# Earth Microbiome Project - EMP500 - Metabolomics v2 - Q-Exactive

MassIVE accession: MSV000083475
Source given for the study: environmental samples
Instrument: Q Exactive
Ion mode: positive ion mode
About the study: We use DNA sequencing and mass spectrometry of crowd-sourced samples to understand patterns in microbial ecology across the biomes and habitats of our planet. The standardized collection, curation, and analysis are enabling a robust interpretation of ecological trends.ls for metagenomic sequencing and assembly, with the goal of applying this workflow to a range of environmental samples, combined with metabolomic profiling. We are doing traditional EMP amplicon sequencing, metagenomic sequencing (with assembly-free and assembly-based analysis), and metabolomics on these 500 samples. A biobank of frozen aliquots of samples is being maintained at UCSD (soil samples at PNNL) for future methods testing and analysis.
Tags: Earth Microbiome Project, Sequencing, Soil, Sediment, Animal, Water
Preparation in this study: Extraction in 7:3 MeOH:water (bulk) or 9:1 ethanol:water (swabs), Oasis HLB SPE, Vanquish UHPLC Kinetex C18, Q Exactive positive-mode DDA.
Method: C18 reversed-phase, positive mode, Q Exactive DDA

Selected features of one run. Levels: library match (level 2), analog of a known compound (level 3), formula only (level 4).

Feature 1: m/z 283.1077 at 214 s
283.108 24 <C16H15N2O3+ (precursor)>, 255.113 11 <C15H15N2O2+>, 241.097 100 <C14H13N2O2+>, 240.089 11 <C14H12N2O2+•>,
229.097 10 <C13H13N2O2+>, 227.118 6 <C14H15N2O+>, 226.074 34 <C13H10N2O2+•>, 213.102 15 <C13H13N2O+>,
212.093 7, 198.079 6, 135.116 5, 105.048 4,
83.086 4, 81.071 4, 55.018 6 <C3H3O+>
Assignment: Ion formula probably C16H15N2O3+. Another ion of the same compound would help confirm this. (p = 0.75)

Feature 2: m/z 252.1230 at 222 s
252.123 4 <C13H18NO4+ (precursor)>, 210.112 29 <C11H16NO3+>, 206.081 11 <C11H12NO3+>, 188.071 3,
182.081 10 <C9H12NO3+>, 164.070 100 <C9H10NO2+>, 122.060 42 <C7H8NO+>
Assignment: The ion is C13H18NO4+. Class: Benzene and substituted derivatives. (p = 1.00)

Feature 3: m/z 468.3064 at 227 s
468.308 100 <C24H42N3O6+ (precursor)>, 465.154 6, 450.296 7 <C24H40N3O5+>, 422.298 15,
392.377 7, 344.172 15, 325.809 6, 288.095 17,
287.091 13, 227.050 6, 203.069 8 <C10H9N3O2+•>, 161.060 9 <C10H9O2+>,
156.076 54 <C6H10N3O2+>, 127.038 7 <C6H7O3+>, 110.071 62 <C5H8N3+>, 107.085 8 <C8H11+>,
95.060 6 <C5H7N2+>, 81.070 7 <C6H9+>
Assignment: The ion is C24H42N3O6+. Class: Carboxylic acids and derivatives. (p = 0.94).
Structure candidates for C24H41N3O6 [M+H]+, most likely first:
- CCCCCCCCC1OOC(CCCCCCCC(=O)NC(Cc2cnc[nH]2)C(=O)O)O1 (in silico) (11%)
- not listed (89%)

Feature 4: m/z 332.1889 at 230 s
332.187 15 <C16H30NO4S+ (precursor)>, 315.162 40 <C16H27O4S+>, 255.159 83 <C14H23O4+>, 237.149 68 <C14H21O3+>,
219.138 100 <C14H19O2+>, 209.153 25 <C13H21O2+>, 201.127 50 <C14H17O+>, 191.143 38 <C13H19O+>,
183.117 12 <C14H15+>, 173.132 54 <C13H17+>, 159.117 16 <C12H15+>, 149.133 26 <C11H17+>,
135.080 21 <C9H11O+>, 131.085 14 <C10H11+>, 107.085 11 <C8H11+>, 95.085 24 <C7H11+>,
93.070 19 <C7H9+>, 81.070 31 <C6H9+>
Assignment: The ion is C16H30NO4S+. (p = 0.90)

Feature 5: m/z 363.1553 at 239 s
345.205 6, 327.196 4, 318.277 6, 317.114 5 <C16H17N2O5+>,
309.183 4, 289.118 19 <C15H17N2O4+>, 243.076 13 <C13H11N2O3+>, 234.222 20,
190.107 21 <C8H16NO4+>, 188.070 10 <C11H10NO2+>, 174.055 29 <C10H8NO2+>, 166.086 7 <C9H12NO2+>,
146.060 73 <C9H8NO+>, 130.086 4 <C6H12NO2+>, 116.071 100 <C5H10NO2+>, 113.060 4 <C6H9O2+>,
84.081 13 <C5H10N+>, 74.060 4 <C3H8NO+>
Assignment: Ion C18H23N2O6+, likely [M+H]+ of C18H22N2O6; structure open. Class: Carboxylic acids and derivatives. (p = 0.95).
Structure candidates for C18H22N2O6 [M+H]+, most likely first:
- CCOC(=O)CC(NC(=O)CC1C(=O)Nc2ccccc21)C(=O)OCC (in silico) (19%)
- not listed (81%)

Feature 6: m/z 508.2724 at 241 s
508.272 39 <C27H42NO6S+ (precursor)>, 428.316 12 <C27H42NO3+>, 410.305 100 <C27H40NO2+>
Assignment: Ion C27H42NO6S+, likely [M+H]+ of C27H41NO6S; structure open. Class: Steroids and steroid derivatives. (p = 0.93)

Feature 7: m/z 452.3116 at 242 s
452.312 100 <C24H42N3O5+ (precursor)>, 408.324 4, 406.308 18 <C23H40N3O3+>, 402.276 5 <C23H36N3O3+>,
300.219 4, 164.066 4 <C4H10N3O4+>, 156.077 27 <C6H10N3O2+>, 141.819 4,
132.150 3 <C6H18N3+>, 112.087 4 <C5H10N3+>, 110.071 64 <C5H8N3+>, 95.060 4 <C5H7N2+>,
83.060 3 <C4H7N2+>, 53.036 3
Assignment: Ion C24H42N3O5+, likely [M+H]+ of C24H41N3O5; structure open. Class: Carboxylic acids and derivatives. (p = 0.93).
Structure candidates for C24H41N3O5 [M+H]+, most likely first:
- O=C(O)CCCCCCCCCCCCCCCCC(=O)NC(Cc1cnc[nH]1)C(=O)O (in silico) (12%)
- O=C(CCCCCCCC1OC1CCCCCCCCO)NC(Cc1cnc[nH]1)C(=O)O (in silico) (4%)
- not listed (84%)

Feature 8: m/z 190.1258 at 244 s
190.126 100 <C9H20NOS+ (precursor)>, 149.023 2, 148.079 2 <C6H14NOS+>, 134.063 33 <C5H12NOS+>,
86.096 8 <C5H12N+>, 78.001 13 <CH4NOS+>, 77.047 1, 59.991 2 <CH2NS+>,
57.070 9 <C4H9+>
Assignment: Ion C9H20NOS+, likely [M+H]+ of C9H19NOS; structure open. (p = 0.87)

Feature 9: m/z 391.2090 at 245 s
391.210 100 <C20H32NaO6+ (precursor)>, 373.198 15 <C20H30NaO5+>, 355.190 6, 207.100 12 <C10H16NaO3+>,
189.184 4 <C11H25O2+>, 149.023 12 <C8H5O3+>, 85.065 4 <C5H9O+>, 55.974 4
Assignment: The ion is C20H32NaO6+. (p = 0.99)

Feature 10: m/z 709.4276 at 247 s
445.280 5 <C24H37N4O4+>, 397.280 12 <C20H37N4O4+>, 369.285 6 <C19H37N4O3+>, 346.212 5 <C19H28N3O3+>,
313.154 14 <C18H21N2O3+>, 301.191 2, 298.212 57 <C15H28N3O3+>, 253.191 8 <C14H25N2O2+>,
247.144 14 <C14H19N2O2+>, 219.149 15 <C13H19N2O+>, 199.144 100 <C10H19N2O2+>, 171.149 55 <C9H19N2O+>,
166.086 5 <C9H12NO2+>, 120.081 36 <C8H10N+>, 72.081 52 <C4H10N+>
Assignment: Ion C38H57N6O7+, likely [M+H]+ of C38H56N6O7; structure open. (p = 1.00).
Structure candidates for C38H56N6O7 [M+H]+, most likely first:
- CC(C)C(N)C(=O)NC(C(=O)NC(C(=O)NC(C(=O)NC(Cc1ccccc1)C(=O)NC(Cc1ccccc1)C(=O)O)C(C)C)C(C)C)C(C)C (in silico) (22%)
- not listed (78%)

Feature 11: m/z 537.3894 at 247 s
537.390 42 <C30H53N2O6+ (precursor)>, 519.380 11 <C30H51N2O5+>, 501.365 13, 483.357 35 <C30H47N2O3+>,
420.324 8, 350.266 3, 337.252 15, 319.242 10,
229.156 8, 227.181 4, 227.143 5 <C16H19O+>, 213.164 7 <C16H21+>,
185.132 3 <C14H17+>, 172.941 4, 147.113 20 <C6H15N2O2+ (*NC(CCCCN)C(=O)O)>, 130.086 22 <C6H12NO2+ (*C(CCCCN)C(=O)O)>,
100.075 4 <C5H10NO+>, 84.081 100 <C5H10N+>
Assignment: [M+H]+ of Lys-CA (C30H52N2O6); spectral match. CC(CCC(=O)NC(CCCCN)C(=O)O)C1CCC2C3C(O)CC4CC(O)CCC4(C)C3CC(O)C12C

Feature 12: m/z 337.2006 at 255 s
337.201 100 <C19H29O5+ (precursor)>, 203.143 64 <C14H19O+>, 199.148 39 <C15H19+>, 185.132 53 <C14H17+>,
185.081 28 <C9H13O4+>, 163.111 60 <C11H15O+>, 161.133 60 <C12H17+>, 159.117 26 <C12H15+>,
143.086 28 <C11H11+>, 137.060 37 <C8H9O2+>, 129.069 31 <C10H9+>, 121.101 36 <C9H13+>,
119.086 36 <C9H11+>, 95.049 34 <C6H7O+>, 93.070 49 <C7H9+>, 91.054 29 <C7H7+>,
83.049 30 <C5H7O+>, 79.054 56 <C6H7+>
Assignment: The ion is C19H29O5+. (p = 0.99)

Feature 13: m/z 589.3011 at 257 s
589.300 20 <C33H41N4O6+ (precursor)>, 466.233 78 <C26H32N3O5+>, 464.219 8 <C26H30N3O5+>, 439.492 3,
406.213 6, 299.139 100 <C17H19N2O3+>, 271.144 4 <C16H19N2O2+>, 261.147 3,
174.871 3, 127.920 3, 81.070 7 <C6H9+>, 76.072 3
Assignment: Ion C33H41N4O6+, likely [M+H]+ of C33H40N4O6; structure open. (p = 0.91).
Structure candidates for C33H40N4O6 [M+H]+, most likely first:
- CC=C1C(=CC2=NC(=Cc3[nH]c(CC4NC(=O)C(CC)=C4C)c(C)c3CCC(=O)O)C(CCC(=O)O)=C2C)NC(=O)C1C (in silico) (12%)
- not listed (88%)

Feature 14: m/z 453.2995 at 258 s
453.299 100 <C29H41O4+ (precursor)>, 435.288 74 <C29H39O3+>, 417.277 24, 199.148 35 <C15H19+>,
187.148 29 <C14H19+>, 185.133 32 <C14H17+>, 183.117 24 <C14H15+>, 173.132 46 <C13H17+>,
171.117 33 <C13H15+>, 161.132 26 <C12H17+>, 159.117 32 <C12H15+>, 157.102 24 <C12H13+>,
147.116 28 <C11H15+>, 145.101 28 <C11H13+>, 121.101 24 <C9H13+>, 119.085 25 <C9H11+>,
107.086 26 <C8H11+>, 95.085 37 <C7H11+>
Assignment: The ion is C29H41O4+. (p = 0.99)

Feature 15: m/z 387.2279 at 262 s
387.229 11 <C22H31N2O4+ (precursor)>, 370.201 100 <C22H28NO4+>, 369.242 12, 352.190 24 <C22H26NO3+>,
351.231 9, 341.222 7 <C21H29N2O2+>, 326.210 17, 324.159 11 <C20H22NO3+>,
314.211 32 <C20H28NO2+>, 306.148 7, 280.168 6, 188.070 9 <C11H10NO2+>,
180.081 29 <C13H10N+>, 168.081 7 <C12H10N+>, 144.080 23 <C10H10N+>, 130.065 8 <C9H8N+>,
95.086 6 <C7H11+>, 93.070 6 <C7H9+>
Assignment: Ion C22H31N2O4+, likely [M+H]+ of C22H30N2O4; structure open. (p = 0.76).
Structure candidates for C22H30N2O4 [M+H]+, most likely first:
- CCOC(=O)CCCCCCCC1NC(C(=O)O)Cc2c1[nH]c1ccccc21 (in silico) (16%)
- not listed (84%)

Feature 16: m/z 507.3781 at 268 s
507.380 49 <C29H51N2O5+ (precursor)>, 489.368 15 <C29H49N2O4+>, 476.678 3, 471.359 10 <C29H47N2O3+>,
453.347 11 <C29H45N2O2+>, 339.269 16, 321.258 11, 225.164 3,
159.116 4, 147.116 4 <C11H15+>, 133.097 10 <C5H13N2O2+>, 116.070 18 <C5H10NO2+>,
115.087 100 <C5H11N2O+>, 109.101 3, 107.086 7 <C8H11+>, 95.086 3,
81.070 4 <C6H9+>, 70.065 30 <C4H8N+>
Assignment: Ion C29H51N2O5+, likely [M+H]+ of C29H50N2O5; structure open. Class: Steroids and steroid derivatives. (p = 0.98).
Structure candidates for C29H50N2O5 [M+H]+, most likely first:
- Ornithine-DCA, CC(CCC(=O)NC(CCCN)C(=O)O)C1CCC2C3CCC4CC(O)CCC4(C)C3CC(O)C12C (in silico) (9%)
- CC(CCC(=O)NCCCC(N)C(=O)O)C1CCC2C3C(O)CC4CC(O)CCC4(C)C3CCC12C (in silico) (3%)
- CC(CCC(=O)NCCCC(N)C(=O)O)C1CCC2C3CC(O)C4CC(O)CCC4(C)C3CCC12C (in silico) (3%)
- not listed (85%)

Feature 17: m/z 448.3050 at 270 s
448.308 13 <C26H42NO5+ (precursor)>, 430.300 15, 412.285 100 <C26H38NO3+>, 337.252 77 <C24H33O+>,
319.241 38 <C24H31+>, 227.179 20 <C17H23+>, 227.143 18 <C16H19O+>, 213.164 28 <C16H21+>,
211.148 14 <C16H19+>, 209.132 29 <C16H17+>, 199.148 15 <C15H19+>, 159.117 11 <C12H15+>,
158.081 24 <C7H12NO3+ (*C(C)CCC(=O)NCC(=O)O)>, 157.101 9 <C12H13+>, 107.085 12 <C8H11+>, 95.085 11 <C7H11+>,
81.070 9 <C6H9+>, 76.039 37 <C2H6NO2+>
Assignment: [M+H-H2O]+, C26H43NO6, C12CCC(C(C)CCC(=O)NCC(=O)O)C1(C)C(O)CC1C2C(O)CC2CC(O)CCC21C, glycocholic acid [level 2]

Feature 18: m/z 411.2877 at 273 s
393.278 100 <C27H37O2+>, 299.199 28, 285.185 25, 269.189 14 <C19H25O+>,
251.180 17, 211.148 16 <C16H19+>, 199.148 15 <C15H19+>, 185.132 15 <C14H17+>,
159.117 19 <C12H15+>, 157.101 20 <C12H13+>, 147.117 24 <C11H15+>, 145.101 19 <C11H13+>,
143.086 14 <C11H11+>, 133.101 17 <C10H13+>, 121.101 15 <C9H13+>, 119.085 21 <C9H11+>,
107.085 23 <C8H11+>, 95.086 16 <C7H11+>
Assignment: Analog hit: 9-acetyl-17-hydroxy-10,14-dimethyl-20-oxahexacyclo[11.9.0.0<2,10>.0<4,9>.0<14, 19>.0<19,21>]docosane | CC(=O)C12CCCCC1CC1C3CC4OC45CC(O)CCC5(C)C3CCC12C | [M+H-H2O]+ | delta +42.0106 | +C2H2O. That gives C27H39O3+. The formula is firmer than the structure.

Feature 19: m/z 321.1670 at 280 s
321.167 33 <C16H26NaO5+ (precursor)>, 303.157 100 <C16H24NaO4+>, 275.201 49, 257.156 29,
151.112 36 <C10H15O+>, 149.096 12 <C10H13O+>, 131.085 12 <C10H11+>, 119.085 15 <C9H11+>,
111.080 13 <C7H11O+>, 107.085 15 <C8H11+>, 95.085 28 <C7H11+>, 95.049 12 <C6H7O+>,
93.070 20 <C7H9+>, 91.054 16 <C7H7+>, 83.086 14 <C6H11+>, 81.070 27 <C6H9+>,
67.055 18 <C5H7+>, 57.034 18 <C3H5O+>
Assignment: The ion is C16H26NaO5+. Another ion of the same compound would help confirm this. (p = 0.91)

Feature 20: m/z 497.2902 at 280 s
497.287 37 <C27H45O6S+ (precursor)>, 417.336 32 <C27H45O3+>, 399.325 100 <C27H43O2+>, 381.316 52,
253.195 15 <C19H25+>, 227.179 10 <C17H23+>, 215.180 9 <C16H23+>, 213.164 9 <C16H21+>,
199.148 10 <C15H19+>, 159.117 20 <C12H15+>, 147.117 14 <C11H15+>, 145.101 21 <C11H13+>,
133.101 12 <C10H13+>, 121.100 11 <C9H13+>, 109.101 16 <C8H13+>, 107.085 13 <C8H11+>,
95.085 16 <C7H11+>, 81.070 18 <C6H9+>
Assignment: [M+H-2H2O]+ of C27H48O8S: 5b-Cyprinol sulfate, CC(CCCC(CO)COS(=O)(=O)O)C1CCC2C3C(O)CC4CC(O)CCC4(C)C3CC(O)C12C, or an isomer much like it. Class: Steroids and steroid derivatives. (p = 0.95).
Structure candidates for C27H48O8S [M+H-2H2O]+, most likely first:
- CC(CCCC(C)(O)COS(=O)(=O)O)C1CCC2C3C(O)CC4CC(O)CCC4(C)C3CC(O)C12C (7%)
- 5b-Cyprinol sulfate, CC(CCCC(CO)COS(=O)(=O)O)C1CCC2C3C(O)CC4CC(O)CCC4(C)C3CC(O)C12C (7%)
- not listed (86%)

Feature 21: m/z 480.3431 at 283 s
480.343 100 <C26H46N3O5+ (precursor)>, 436.351 3, 435.320 2, 434.338 16 <C25H44N3O3+>,
409.278 1, 388.435 2, 382.319 2, 156.077 36 <C6H10N3O2+>,
113.096 1, 112.087 8 <C5H10N3+>, 111.055 2, 110.071 71 <C5H8N3+>,
107.086 2, 95.085 2, 95.060 9 <C5H7N2+>, 93.045 2,
83.060 4 <C4H7N2+>, 81.070 3
Assignment: Ion C26H46N3O5+, likely [M+H]+ of C26H45N3O5; structure open. (p = 0.97).
Structure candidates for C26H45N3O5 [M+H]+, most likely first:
- O=C(O)CCCCCCCCCCCCCCCCCCC(=O)NC(Cc1cnc[nH]1)C(=O)O (in silico) (23%)
- not listed (77%)

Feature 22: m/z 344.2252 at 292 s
327.274 3, 298.182 5, 259.188 13, 258.185 3,
253.134 5, 181.829 2, 174.135 7, 163.149 3,
132.011 6 <C4H6NO2S+>, 116.071 4, 99.063 4, 98.060 10 <C5H8NO+>,
94.032 85 <C2H8NOS+>, 86.060 3, 77.006 100 <C2H5OS+>, 76.022 3,
70.066 2, 69.070 2
Assignment: The ion is C18H34NO3S+. (p = 0.93)

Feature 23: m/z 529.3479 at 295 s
529.352 27 <C27H49N2O8+ (precursor)>, 483.344 7 <C26H47N2O6+>, 455.310 5 <C24H43N2O6+>, 293.211 4 <C18H29O3+>,
239.164 5 <C14H23O3+>, 215.103 8 <C9H15N2O4+>, 201.149 5 <C11H21O3+>, 193.122 7 <C12H17O2+>,
173.117 10 <C9H17O3+>, 169.097 18 <C8H13N2O2+>, 162.113 4, 155.107 6 <C9H15O2+>,
151.086 4, 139.112 10 <C9H15O+>, 130.087 3, 128.071 3,
109.101 6 <C8H13+>, 84.081 100 <C5H10N+>
Assignment: The ion is best explained as C27H49N2O8+.

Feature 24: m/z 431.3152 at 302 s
413.305 100 <C27H41O3+>, 255.211 10 <C19H27+>, 227.179 12 <C17H23+>, 213.164 13 <C16H21+>,
199.148 10 <C15H19+>, 173.132 9 <C13H17+>, 161.132 8 <C12H17+>, 159.117 15 <C12H15+>,
147.117 10 <C11H15+>, 145.101 19 <C11H13+>, 135.117 8 <C10H15+>, 121.101 9 <C9H13+>,
119.085 8 <C9H11+>, 109.101 8 <C8H13+>, 107.086 12 <C8H11+>, 105.070 10 <C8H9+>,
95.085 15 <C7H11+>, 81.070 10
Assignment: Level 2: C27H46O6 | [M+H-2H2O]+ | CC(CCCC(CO)C(=O)O)C1CCC2C3C(O)CC4CC(O)CCC4(C)C3CC(O)C12C

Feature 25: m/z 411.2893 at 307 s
411.289 100 <C27H39O3+ (precursor)>, 393.278 54 <C27H37O2+>, 299.200 12, 285.185 15 <C19H25O2+>,
251.179 11 <C19H23+>, 211.148 11 <C16H19+>, 183.116 11 <C14H15+>, 171.117 11 <C13H15+>,
169.101 10 <C13H13+>, 159.117 11 <C12H15+>, 157.101 13 <C12H13+>, 147.117 14 <C11H15+>,
145.101 12 <C11H13+>, 143.085 11 <C11H11+>, 133.101 11 <C10H13+>, 119.085 12 <C9H11+>,
107.085 20 <C8H11+>, 95.085 12 <C7H11+>
Assignment: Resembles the [M+H-H2O]+ spectrum of Iloprost (CC#CCC(C)C(O)C=CC1C(O)CC2CC(=CCCCC(=O)O)CC21, m/z 343.2268); the precursor differs by +C5H8. Ion formula C27H39O3+. The scaffold is a hypothesis.

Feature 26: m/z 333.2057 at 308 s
333.205 100 <C20H29O4+ (precursor)>, 287.201 26 <C19H27O2+>, 269.190 15 <C19H25O+>, 241.195 15,
205.122 6 <C13H17O2+>, 191.105 6, 179.107 5 <C11H15O2+>, 147.117 8 <C11H15+>,
135.117 9 <C10H15+>, 133.101 13 <C10H13+>, 131.086 5 <C10H11+>, 121.101 12 <C9H13+>,
119.085 6 <C9H11+>, 109.101 7 <C8H13+>, 107.085 9 <C8H11+>, 105.070 5 <C8H9+>,
95.085 8 <C7H11+>, 81.070 9 <C6H9+>
Assignment: Level 3: related to the [M+H-H2O]+ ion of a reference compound, C=C1CCC2C(C)(C(=O)O)CCCC2(C)C1CCC(=CCO)CO, with +O -H2 (+13.9793 Da). Ion formula C20H29O4+. The formula is firmer than the structure.

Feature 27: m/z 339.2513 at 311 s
277.216 75, 259.206 35, 149.133 21 <C11H17+>, 139.112 19,
135.117 68 <C10H15+>, 133.101 20 <C10H13+>, 131.086 19 <C10H11+>, 125.096 26,
121.101 100 <C9H13+>, 109.101 43 <C8H13+>, 107.085 52 <C8H11+>, 97.101 26 <C7H13+>,
95.085 56 <C7H11+>, 93.070 55 <C7H9+>, 81.070 57 <C6H9+>, 79.054 33 <C6H7+>,
69.070 28 <C5H9+>, 67.055 53 <C5H7+>
Assignment: Level 3: C20H34O4 | [M+H]+ | FA 20:3;O2 or isomer. Only the carbons, unsaturation and extra oxygens of the chain are known.

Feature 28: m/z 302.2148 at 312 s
285.188 12 <C16H29O2S+>, 207.174 33 <C14H23O+>, 189.164 72 <C14H21+>, 165.164 100 <C12H21+>,
163.148 9 <C12H19+>, 147.117 12 <C11H15+>, 133.101 23 <C10H13+>, 123.117 17 <C9H15+>,
119.086 17 <C9H11+>, 109.101 47 <C8H13+>, 107.085 15 <C8H11+>, 97.101 16 <C7H13+>,
95.085 56 <C7H11+>, 93.070 11 <C7H9+>, 83.086 18 <C6H11+>, 81.070 48 <C6H9+>,
69.070 20 <C5H9+>, 67.055 22 <C5H7+>
Assignment: Ion formula probably C16H32NO2S+. (p = 0.81)

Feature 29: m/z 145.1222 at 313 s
122.019 15, 121.966 10, 117.070 8, 73.065 100 <C4H9O+>,
55.055 52 <C4H7+>
Assignment: The ion is C8H17O2+. (p = 0.94)
